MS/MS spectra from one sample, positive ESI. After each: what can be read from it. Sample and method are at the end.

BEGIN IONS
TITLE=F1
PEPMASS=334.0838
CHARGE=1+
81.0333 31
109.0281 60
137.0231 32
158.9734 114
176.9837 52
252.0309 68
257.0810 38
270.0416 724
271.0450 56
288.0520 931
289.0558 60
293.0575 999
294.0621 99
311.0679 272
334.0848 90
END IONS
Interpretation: Unknown. Observed at 0.5 min.

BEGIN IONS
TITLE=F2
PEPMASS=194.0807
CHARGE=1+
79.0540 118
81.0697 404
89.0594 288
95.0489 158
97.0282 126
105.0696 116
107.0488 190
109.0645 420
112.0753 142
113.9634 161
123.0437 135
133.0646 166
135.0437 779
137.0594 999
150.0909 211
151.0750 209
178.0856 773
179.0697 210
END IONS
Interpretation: The ion is C10H12NO3+. (p = 0.99). Observed at 0.5 min.
Annotated peaks: 79.0540: C6H7+; 81.0697: C6H9+; 89.0594: C4H9O2+; 95.0489: C6H7O+; 97.0282: C5H5O2+; 105.0696: C8H9+; 107.0488: C7H7O+; 109.0645: C7H9O+; 112.0753: C6H10NO+; 123.0437: C7H7O2+; 133.0646: C9H9O+; 135.0437: C8H7O2+; 137.0594: C8H9O2+; 150.0909: C9H12NO+; 151.0750: C9H11O2+

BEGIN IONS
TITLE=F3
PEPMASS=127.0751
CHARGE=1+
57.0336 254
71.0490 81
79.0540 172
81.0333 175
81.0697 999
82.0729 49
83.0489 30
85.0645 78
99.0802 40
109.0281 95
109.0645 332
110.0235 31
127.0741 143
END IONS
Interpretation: The ion is C7H11O2+. (p = 1.00). Observed at 0.5 min.
Annotated peaks: 57.0336: C3H5O+; 71.0490: C4H7O+; 79.0540: C6H7+; 81.0333: C5H5O+; 81.0697: C6H9+; 85.0645: C5H9O+; 99.0802: C6H11O+; 109.0645: C7H9O+; 127.0741: C7H11O2+ (precursor)

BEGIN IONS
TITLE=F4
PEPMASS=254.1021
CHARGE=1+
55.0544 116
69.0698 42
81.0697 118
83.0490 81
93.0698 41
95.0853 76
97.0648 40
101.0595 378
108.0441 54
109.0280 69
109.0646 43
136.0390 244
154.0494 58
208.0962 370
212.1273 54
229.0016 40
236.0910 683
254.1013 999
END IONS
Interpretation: The ion is C12H16NO5+. (p = 1.00). Observed at 0.5 min.
Annotated peaks: 55.0544: C4H7+; 69.0698: C5H9+; 81.0697: C6H9+; 83.0490: C5H7O+; 93.0698: C7H9+; 95.0853: C7H11+; 97.0648: C6H9O+; 101.0595: C5H9O2+; 108.0441: C6H6NO+; 109.0280: C6H5O2+; 109.0646: C7H9O+; 136.0390: C7H6NO2+; 154.0494: C7H8NO3+; 208.0962: C11H14NO3+; 236.0910: C12H14NO4+; 254.1013: C12H16NO5+ (precursor)

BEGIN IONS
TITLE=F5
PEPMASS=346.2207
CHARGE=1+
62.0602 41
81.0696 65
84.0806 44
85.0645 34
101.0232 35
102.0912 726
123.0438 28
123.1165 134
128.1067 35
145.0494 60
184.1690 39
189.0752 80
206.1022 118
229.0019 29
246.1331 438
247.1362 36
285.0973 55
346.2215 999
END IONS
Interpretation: Ion C17H32NO6+, likely [M+H]+ of C17H31NO6; structure open. (p = 0.98). Observed at 0.6 min.
Ranked candidates for C17H31NO6 [M+H]+: CC1(C)CC(O)CC(C)(C)N1CCOC(=O)CCC(=O)OCCO (in silico), p=16%; COC(=O)CC(OCCN1C(C)(C)CC(O)CC1(C)C)C(=O)OC, p=3%; something else, p=81%
Annotated peaks: 62.0602: C2H8NO+; 81.0696: C6H9+; 84.0806: C5H10N+; 85.0645: C5H9O+; 101.0232: C4H5O3+; 102.0912: C5H12NO+; 123.1165: C9H15+; 128.1067: C7H14NO+; 145.0494: C6H9O4+; 184.1690: C11H22NO+; 189.0752: C8H13O5+; 206.1022: C8H16NO5+; 246.1331: C11H20NO5+; 346.2215: C17H32NO6+ (precursor)

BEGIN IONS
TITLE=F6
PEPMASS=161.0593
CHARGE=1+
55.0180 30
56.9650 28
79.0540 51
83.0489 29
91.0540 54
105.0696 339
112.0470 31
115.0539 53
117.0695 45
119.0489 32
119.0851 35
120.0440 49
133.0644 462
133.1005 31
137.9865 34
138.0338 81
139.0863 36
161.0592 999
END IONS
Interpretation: The ion is C10H9O2+. (p = 1.00). Observed at 0.7 min.
Annotated peaks: 55.0180: C3H3O+; 79.0540: C6H7+; 91.0540: C7H7+; 105.0696: C8H9+; 115.0539: C9H7+; 117.0695: C9H9+; 119.0489: C8H7O+; 133.0644: C9H9O+; 161.0592: C10H9O2+ (precursor)

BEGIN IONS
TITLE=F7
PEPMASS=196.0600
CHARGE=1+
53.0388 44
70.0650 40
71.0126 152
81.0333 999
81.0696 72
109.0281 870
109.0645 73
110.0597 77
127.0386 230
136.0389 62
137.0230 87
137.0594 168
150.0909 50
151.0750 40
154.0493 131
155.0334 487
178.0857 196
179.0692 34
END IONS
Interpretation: The ion is C9H10NO4+. (p = 0.97). Observed at 0.7 min.
Annotated peaks: 53.0388: C4H5+; 71.0126: C3H3O2+; 81.0333: C5H5O+; 81.0696: C6H9+; 109.0281: C6H5O2+; 109.0645: C7H9O+; 110.0597: C6H8NO+; 127.0386: C6H7O3+; 136.0389: C7H6NO2+; 137.0230: C7H5O3+; 137.0594: C8H9O2+; 154.0493: C7H8NO3+; 155.0334: C7H7O4+

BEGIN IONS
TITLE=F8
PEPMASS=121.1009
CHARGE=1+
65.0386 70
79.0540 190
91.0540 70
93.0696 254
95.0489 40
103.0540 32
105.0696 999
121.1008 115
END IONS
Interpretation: The ion is C9H13+. Class: Benzene and substituted derivatives. (p = 1.00). Observed at 0.7 min.
Annotated peaks: 65.0386: C5H5+; 79.0540: C6H7+; 91.0540: C7H7+; 93.0696: C7H9+; 105.0696: C8H9+; 121.1008: C9H13+ (precursor)

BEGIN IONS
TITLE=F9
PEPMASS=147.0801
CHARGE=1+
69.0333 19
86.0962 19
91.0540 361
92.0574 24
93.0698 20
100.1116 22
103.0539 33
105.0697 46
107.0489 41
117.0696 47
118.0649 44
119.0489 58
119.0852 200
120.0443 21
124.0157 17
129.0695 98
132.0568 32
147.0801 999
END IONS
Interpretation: The ion is C10H11O+. (p = 1.00). Observed at 0.8 min.
Annotated peaks: 69.0333: C4H5O+; 91.0540: C7H7+; 93.0698: C7H9+; 103.0539: C8H7+; 105.0697: C8H9+; 107.0489: C7H7O+; 117.0696: C9H9+; 119.0489: C8H7O+; 119.0852: C9H11+; 129.0695: C10H9+; 147.0801: C10H11O+ (precursor)

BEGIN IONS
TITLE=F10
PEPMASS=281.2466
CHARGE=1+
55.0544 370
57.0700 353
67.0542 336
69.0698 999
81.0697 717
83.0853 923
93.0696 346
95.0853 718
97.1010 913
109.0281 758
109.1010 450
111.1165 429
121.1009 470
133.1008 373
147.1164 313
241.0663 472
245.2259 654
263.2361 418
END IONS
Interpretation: The ion is C18H33O2+. (p = 1.00). Observed at 0.8 min.
Annotated peaks: 55.0544: C4H7+; 57.0700: C4H9+; 67.0542: C5H7+; 69.0698: C5H9+; 81.0697: C6H9+; 83.0853: C6H11+; 93.0696: C7H9+; 95.0853: C7H11+; 97.1010: C7H13+; 109.1010: C8H13+; 111.1165: C8H15+; 121.1009: C9H13+; 133.1008: C10H13+; 147.1164: C11H15+; 245.2259: C18H29+; 263.2361: C18H31O+

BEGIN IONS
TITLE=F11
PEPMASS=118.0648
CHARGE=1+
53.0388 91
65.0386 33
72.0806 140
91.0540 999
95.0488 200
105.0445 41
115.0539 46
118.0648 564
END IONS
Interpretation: The ion is C8H8N+. (p = 1.00). Observed at 0.8 min.
Annotated peaks: 53.0388: C4H5+; 91.0540: C7H7+; 118.0648: C8H8N+ (precursor)

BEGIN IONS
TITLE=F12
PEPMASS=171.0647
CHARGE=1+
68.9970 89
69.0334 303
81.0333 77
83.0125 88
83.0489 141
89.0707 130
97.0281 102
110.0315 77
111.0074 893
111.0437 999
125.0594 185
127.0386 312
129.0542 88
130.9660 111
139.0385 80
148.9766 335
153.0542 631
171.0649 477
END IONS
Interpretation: Ion C8H11O4+, likely [M+H]+ of C8H10O4; structure open. (p = 0.75). Observed at 0.8 min.
Annotated peaks: 68.9970: C3HO2+; 69.0334: C4H5O+; 81.0333: C5H5O+; 83.0125: C4H3O2+; 83.0489: C5H7O+; 97.0281: C5H5O2+; 111.0074: C5H3O3+; 111.0437: C6H7O2+; 125.0594: C7H9O2+; 127.0386: C6H7O3+; 129.0542: C6H9O3+; 139.0385: C7H7O3+; 153.0542: C8H9O3+; 171.0649: C8H11O4+ (precursor)

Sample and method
Organism: Alternaria
MS platform: Q Exactive
Method: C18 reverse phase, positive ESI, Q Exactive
Material: fungal culture extract
Time: 3 weeks
Extract: ethyl acetate
Data set: Chemical and Genetic Fungal Diversity
Tags: LCMS, ALTERNARIA
Repository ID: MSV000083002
